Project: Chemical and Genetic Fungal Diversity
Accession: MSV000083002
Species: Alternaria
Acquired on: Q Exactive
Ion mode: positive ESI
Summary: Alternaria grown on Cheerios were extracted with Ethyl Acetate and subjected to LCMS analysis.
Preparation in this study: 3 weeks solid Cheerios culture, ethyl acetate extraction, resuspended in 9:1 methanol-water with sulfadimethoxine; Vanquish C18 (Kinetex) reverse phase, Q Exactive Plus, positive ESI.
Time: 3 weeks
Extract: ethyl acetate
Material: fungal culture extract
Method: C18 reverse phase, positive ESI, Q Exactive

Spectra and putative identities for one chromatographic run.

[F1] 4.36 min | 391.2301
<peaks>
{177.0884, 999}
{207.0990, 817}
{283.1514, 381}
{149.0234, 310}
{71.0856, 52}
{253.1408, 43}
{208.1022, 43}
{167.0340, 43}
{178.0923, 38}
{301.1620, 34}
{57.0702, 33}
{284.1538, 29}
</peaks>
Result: Level 2: Hexa(methoxymethyl)melamine | C15H30N6O6 | [M+H]+ | COCN(COC)c1nc(N(COC)COC)nc(N(COC)COC)n1. Compound class: Organic nitrogen compounds > Organonitrogen compounds.
Fragment ions: 301.1620: C11H21N6O4+ (loss of C4H10O2); 207.0990: C8H11N6O+; 177.0884: C7H9N6+

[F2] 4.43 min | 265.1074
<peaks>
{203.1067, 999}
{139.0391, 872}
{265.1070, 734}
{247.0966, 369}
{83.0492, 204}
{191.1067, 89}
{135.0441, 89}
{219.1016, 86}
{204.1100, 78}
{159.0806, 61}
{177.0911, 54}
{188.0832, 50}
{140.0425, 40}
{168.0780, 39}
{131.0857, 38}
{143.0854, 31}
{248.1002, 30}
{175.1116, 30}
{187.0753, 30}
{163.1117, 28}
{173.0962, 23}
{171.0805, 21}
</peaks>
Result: Composition C14H17O5+; not identified further.
Fragment ions: 265.1070: C14H17O5+ precursor; 247.0966: C14H15O4+ (loss of H2O); 219.1016: C13H15O3+ (loss of CH2O2); 203.1067: C13H15O2+ (loss of CH2O3); 191.1067: C12H15O2+ (loss of C2H2O3); 177.0911: C11H13O2+ (loss of C3H4O3); 159.0806: C11H11O+; 139.0391: C7H7O3+; 135.0441: C8H7O2+; 83.0492: C5H7O+

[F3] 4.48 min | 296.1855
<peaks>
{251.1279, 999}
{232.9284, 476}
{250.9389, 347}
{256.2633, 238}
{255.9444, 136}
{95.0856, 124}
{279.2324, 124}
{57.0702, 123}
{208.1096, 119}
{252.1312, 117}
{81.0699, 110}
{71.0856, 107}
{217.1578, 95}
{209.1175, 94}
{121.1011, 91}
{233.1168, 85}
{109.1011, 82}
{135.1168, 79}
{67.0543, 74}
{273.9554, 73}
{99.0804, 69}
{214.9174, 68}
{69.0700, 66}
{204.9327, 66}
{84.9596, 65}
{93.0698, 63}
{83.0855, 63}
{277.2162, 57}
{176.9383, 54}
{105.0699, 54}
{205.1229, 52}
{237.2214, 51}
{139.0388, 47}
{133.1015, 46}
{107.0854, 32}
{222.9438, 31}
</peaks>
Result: Composition C16H26NO4+; not identified further.
Fragment ions: 251.1279: C14H19O4+ (loss of C2H7N); 233.1168: C14H17O3+ (loss of C2H9NO); 209.1175: C12H17O3+ (loss of C4H9NO); 208.1096: C12H16O3+•; 205.1229: C13H17O2+ (loss of C3H9NO2); 139.0388: C7H7O3+; 135.1168: C10H15+; 133.1015: C10H13+; 121.1011: C9H13+; 109.1011: C8H13+; 105.0699: C8H9+; 99.0804: C6H11O+; 95.0856: C7H11+; 93.0698: C7H9+; 83.0855: C6H11+; 81.0699: C6H9+; 71.0856: C5H11+; 69.0700: C5H9+; 67.0543: C5H7+; 57.0702: C4H9+

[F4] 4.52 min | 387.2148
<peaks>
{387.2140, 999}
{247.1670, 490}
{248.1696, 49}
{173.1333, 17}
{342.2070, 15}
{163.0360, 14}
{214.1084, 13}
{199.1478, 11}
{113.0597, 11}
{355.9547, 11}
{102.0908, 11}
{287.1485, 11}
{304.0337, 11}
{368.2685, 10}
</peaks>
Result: C21H32NaO5+; most likely C21H32O5 as [M+Na]+. No structure assigned.
Structure candidates for C21H32O5 [M+Na]+, most likely first: Talarolutin B, CC1CC(=O)C2=C(O1)OC1(C)CCC3C(C)(C)C(O)CC(O)C3(C)C1C2 21%; Tricycloalternarene 6a, CC(CCC(O)C(C)(C)O)C1=CCC2(C)OC3=C(CC12)C(=O)CCC3O 11%; Tricycloalternarene E, CC(CO)CCCC(C)C1=CCC2(C)OC3=C(CC12O)C(=O)C(O)CC3 11%; Tricycloalternarene 6b, CC(CCC(O)C(C)(C)O)C1=CCC2(C)OC3=C(CC12)C(=O)C(O)CC3 8%; none of these 49%
Fragment ions: 387.2140: C21H32NaO5+ precursor; 247.1670: C14H24NaO2+

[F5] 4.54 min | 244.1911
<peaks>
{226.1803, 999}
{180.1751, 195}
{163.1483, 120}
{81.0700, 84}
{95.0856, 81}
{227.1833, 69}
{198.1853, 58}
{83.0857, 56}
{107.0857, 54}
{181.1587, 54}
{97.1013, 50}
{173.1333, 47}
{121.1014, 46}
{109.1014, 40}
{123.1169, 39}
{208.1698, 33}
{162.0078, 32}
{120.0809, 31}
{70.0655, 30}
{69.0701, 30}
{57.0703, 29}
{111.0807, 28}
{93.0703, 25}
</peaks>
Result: C13H26NO3+; most likely C13H25NO3 as [M+H]+. No structure assigned. Likely class: Fatty Acyls.
Structure candidates for C13H25NO3 [M+H]+, most likely first: 13-amino-13-oxotridecanoic acid, NC(=O)CCCCCCCCCCCC(=O)O (in silico) 21%; none of these 79%
Fragment ions: 226.1803: C13H24NO2+ (loss of H2O); 198.1853: C12H24NO+ (loss of CH2O2); 181.1587: C12H21O+ (loss of CH5NO2); 180.1751: C12H22N+ (loss of CH2O2 + H2O); 173.1333: C13H17+ (loss of H9NO3); 163.1483: C12H19+ (loss of CH7NO3); 121.1014: C9H13+; 109.1014: C8H13+; 107.0857: C8H11+; 97.1013: C7H13+; 95.0856: C7H11+; 83.0857: C6H11+; 81.0700: C6H9+

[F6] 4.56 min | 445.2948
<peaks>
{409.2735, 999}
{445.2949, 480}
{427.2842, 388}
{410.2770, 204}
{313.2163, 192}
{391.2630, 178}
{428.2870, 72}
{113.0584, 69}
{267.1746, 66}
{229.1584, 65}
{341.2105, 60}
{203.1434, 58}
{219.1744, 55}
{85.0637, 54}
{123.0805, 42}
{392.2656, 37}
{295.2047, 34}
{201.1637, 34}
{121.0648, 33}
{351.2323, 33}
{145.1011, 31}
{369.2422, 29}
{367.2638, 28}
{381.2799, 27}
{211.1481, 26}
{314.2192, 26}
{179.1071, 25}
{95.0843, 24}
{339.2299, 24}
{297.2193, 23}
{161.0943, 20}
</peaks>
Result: Composition C27H41O5+; not identified further.
Fragment ions: 445.2949: C27H41O5+ precursor; 427.2842: C27H39O4+ (loss of H2O); 409.2735: C27H37O3+ (loss of 2 H2O); 391.2630: C27H35O2+ (loss of 3 H2O); 341.2105: C22H29O3+; 313.2163: C21H29O2+; 267.1746: C19H23O+; 229.1584: C16H21O+; 219.1744: C15H23O+; 203.1434: C14H19O+; 123.0805: C8H11O+

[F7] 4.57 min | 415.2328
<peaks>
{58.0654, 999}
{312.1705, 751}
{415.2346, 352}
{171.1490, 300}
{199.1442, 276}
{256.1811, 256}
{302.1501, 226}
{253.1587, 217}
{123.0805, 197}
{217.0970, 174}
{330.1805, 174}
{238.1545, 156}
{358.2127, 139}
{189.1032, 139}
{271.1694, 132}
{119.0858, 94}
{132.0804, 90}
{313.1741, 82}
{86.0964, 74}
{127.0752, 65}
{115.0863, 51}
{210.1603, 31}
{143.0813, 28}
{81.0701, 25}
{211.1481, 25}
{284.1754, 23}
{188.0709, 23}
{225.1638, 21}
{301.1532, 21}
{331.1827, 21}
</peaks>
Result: [M+H]+ of C22H30N4O4. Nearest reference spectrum Tentoxin, CC(C)CC1NC(=O)C(C)N(C)C(=O)CNC(=O)C(=Cc2ccccc2)N(C)C1=O; the fit is partial, so an isomer is as likely. Compound class: Carboxylic acids and derivatives.
Fragment ions: 415.2346: C22H31N4O4+ precursor; 358.2127: C20H28N3O3+ (loss of C2H3NO); 330.1805: C18H24N3O3+ (loss of C4H7NO); 312.1705: C18H22N3O2+; 302.1501: C16H20N3O3+; 284.1754: C17H22N3O+; 256.1811: C16H22N3+; 238.1545: C12H20N3O2+; 217.0970: C12H13N2O2+; 210.1603: C11H20N3O+; 199.1442: C10H19N2O2+; 189.1032: C11H13N2O+; 188.0709: C11H10NO2+; 171.1490: C9H19N2O+; 143.0813: C6H11N2O2+; 132.0804: C9H10N+; 115.0863: C5H11N2O+; 86.0964: C5H12N+; 58.0654: C3H8N+

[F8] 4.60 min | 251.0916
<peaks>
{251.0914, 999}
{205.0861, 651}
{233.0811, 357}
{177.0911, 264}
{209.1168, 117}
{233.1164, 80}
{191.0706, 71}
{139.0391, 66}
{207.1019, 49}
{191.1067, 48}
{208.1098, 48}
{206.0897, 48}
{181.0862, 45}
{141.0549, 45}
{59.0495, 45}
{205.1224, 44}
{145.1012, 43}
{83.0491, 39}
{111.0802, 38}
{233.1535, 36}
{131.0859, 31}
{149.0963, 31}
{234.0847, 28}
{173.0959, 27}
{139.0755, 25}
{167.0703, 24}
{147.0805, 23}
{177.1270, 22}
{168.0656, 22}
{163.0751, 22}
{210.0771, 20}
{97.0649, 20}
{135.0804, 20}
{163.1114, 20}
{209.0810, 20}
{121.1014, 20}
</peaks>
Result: C13H15O5+; most likely C13H14O5 as [M+H]+. No structure assigned.
Structure candidates for C13H14O5 [M+H]+, most likely first: Citrinin, CC1=C2C(=COC(C)C2C)C(=O)C(C(=O)O)=C1O 35%; COc1cc(C(C)=CC(C)=CC(=O)O)oc(=O)c1 (in silico) 5%; none of these 60%
Fragment ions: 251.0914: C13H15O5+ precursor; 233.0811: C13H13O4+ (loss of H2O); 207.1019: C12H15O3+ (loss of CO2); 205.0861: C12H13O3+ (loss of CH2O2); 191.0706: C11H11O3+ (loss of C2H4O2); 181.0862: C10H13O3+ (loss of C3H2O2); 177.0911: C11H13O2+ (loss of C2H2O3); 173.0959: C12H13O+ (loss of CH2O4); 149.0963: C10H13O+; 145.1012: C11H13+; 141.0549: C7H9O3+; 139.0391: C7H7O3+; 131.0859: C10H11+; 111.0802: C7H11O+; 83.0491: C5H7O+; 59.0495: C3H7O+

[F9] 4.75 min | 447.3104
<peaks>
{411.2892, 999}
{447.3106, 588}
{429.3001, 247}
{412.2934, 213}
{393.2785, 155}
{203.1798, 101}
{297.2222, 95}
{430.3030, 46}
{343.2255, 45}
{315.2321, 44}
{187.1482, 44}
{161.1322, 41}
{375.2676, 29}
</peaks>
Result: Composition C27H43O5+; not identified further.
Fragment ions: 447.3106: C27H43O5+ precursor; 429.3001: C27H41O4+ (loss of H2O); 411.2892: C27H39O3+ (loss of 2 H2O); 393.2785: C27H37O2+ (loss of 3 H2O); 315.2321: C21H31O2+; 297.2222: C21H29O+; 203.1798: C15H23+; 187.1482: C14H19+; 161.1322: C12H17+

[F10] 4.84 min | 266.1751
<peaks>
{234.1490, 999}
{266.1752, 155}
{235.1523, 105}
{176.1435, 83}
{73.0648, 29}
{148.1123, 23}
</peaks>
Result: Composition C15H24NO3+; not identified further. Likely class: Benzene and substituted derivatives.
Fragment ions: 266.1752: C15H24NO3+ precursor; 234.1490: C14H20NO2+ (loss of CH4O); 176.1435: C12H18N+ (loss of C3H6O3)

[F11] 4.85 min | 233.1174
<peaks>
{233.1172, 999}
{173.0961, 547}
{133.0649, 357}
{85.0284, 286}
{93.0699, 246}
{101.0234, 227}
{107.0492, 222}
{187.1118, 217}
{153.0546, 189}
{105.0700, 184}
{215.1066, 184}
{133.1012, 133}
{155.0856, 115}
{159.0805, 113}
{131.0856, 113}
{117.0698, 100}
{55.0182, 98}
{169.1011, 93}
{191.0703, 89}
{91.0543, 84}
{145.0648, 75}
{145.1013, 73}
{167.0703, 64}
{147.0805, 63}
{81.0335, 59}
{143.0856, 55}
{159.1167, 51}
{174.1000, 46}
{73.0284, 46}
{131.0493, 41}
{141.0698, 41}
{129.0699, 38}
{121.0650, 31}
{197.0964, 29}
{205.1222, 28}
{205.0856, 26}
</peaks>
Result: Composition C14H17O3+; not identified further.
Fragment ions: 233.1172: C14H17O3+ precursor; 215.1066: C14H15O2+ (loss of H2O); 205.1222: C13H17O2+ (loss of CO); 205.0856: C12H13O3+ (loss of C2H4); 197.0964: C14H13O+ (loss of 2 H2O); 191.0703: C11H11O3+ (loss of C3H6); 187.1118: C13H15O+ (loss of CH2O2); 173.0961: C12H13O+ (loss of C2H4O2); 169.1011: C13H13+ (loss of CH2O2 + H2O); 167.0703: C9H11O3+ (loss of C5H6); 159.1167: C12H15+ (loss of C2H2O3); 159.0805: C11H11O+ (loss of C3H6O2); 155.0856: C12H11+ (loss of C2H6O3); 153.0546: C8H9O3+ (loss of C6H8); 147.0805: C10H11O+ (loss of C4H6O2); 145.1013: C11H13+ (loss of C3H4O3); 145.0648: C10H9O+ (loss of C4H8O2); 143.0856: C11H11+ (loss of C3H6O3); 141.0698: C11H9+ (loss of C3H8O3); 133.1012: C10H13+; 133.0649: C9H9O+; 131.0856: C10H11+; 131.0493: C9H7O+; 129.0699: C10H9+; 121.0650: C8H9O+; 117.0698: C9H9+; 107.0492: C7H7O+; 105.0700: C8H9+; 101.0234: C4H5O3+; 93.0699: C7H9+; 91.0543: C7H7+; 85.0284: C4H5O2+; 81.0335: C5H5O+; 73.0284: C3H5O2+; 55.0182: C3H3O+

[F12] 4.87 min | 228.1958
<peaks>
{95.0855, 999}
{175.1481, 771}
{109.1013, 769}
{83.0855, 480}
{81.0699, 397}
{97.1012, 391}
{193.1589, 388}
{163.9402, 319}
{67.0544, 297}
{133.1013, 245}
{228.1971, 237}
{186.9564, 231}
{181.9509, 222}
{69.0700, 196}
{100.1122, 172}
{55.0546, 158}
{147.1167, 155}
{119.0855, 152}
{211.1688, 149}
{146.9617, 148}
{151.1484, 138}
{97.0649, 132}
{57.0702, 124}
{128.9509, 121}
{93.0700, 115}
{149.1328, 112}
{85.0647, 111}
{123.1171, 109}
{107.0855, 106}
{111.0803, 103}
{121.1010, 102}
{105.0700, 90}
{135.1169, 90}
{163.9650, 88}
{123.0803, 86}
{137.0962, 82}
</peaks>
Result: Composition C13H26NO2+; not identified further. Likely class: Fatty Acyls.
Fragment ions: 228.1971: C13H26NO2+ precursor; 211.1688: C13H23O2+ (loss of NH3); 193.1589: C13H21O+ (loss of H2O + NH3); 175.1481: C13H19+ (loss of 2 H2O + NH3); 151.1484: C11H19+ (loss of C2H7NO2); 149.1328: C11H17+ (loss of C2H9NO2); 147.1167: C11H15+ (loss of C2H11NO2); 135.1169: C10H15+ (loss of C3H11NO2); 133.1013: C10H13+ (loss of C3H13NO2); 123.1171: C9H15+; 123.0803: C8H11O+; 121.1010: C9H13+; 119.0855: C9H11+; 111.0803: C7H11O+; 109.1013: C8H13+; 107.0855: C8H11+; 105.0700: C8H9+; 100.1122: C6H14N+; 97.1012: C7H13+; 97.0649: C6H9O+; 95.0855: C7H11+; 93.0700: C7H9+; 85.0647: C5H9O+; 83.0855: C6H11+; 81.0699: C6H9+; 69.0700: C5H9+; 67.0544: C5H7+; 57.0702: C4H9+; 55.0546: C4H7+
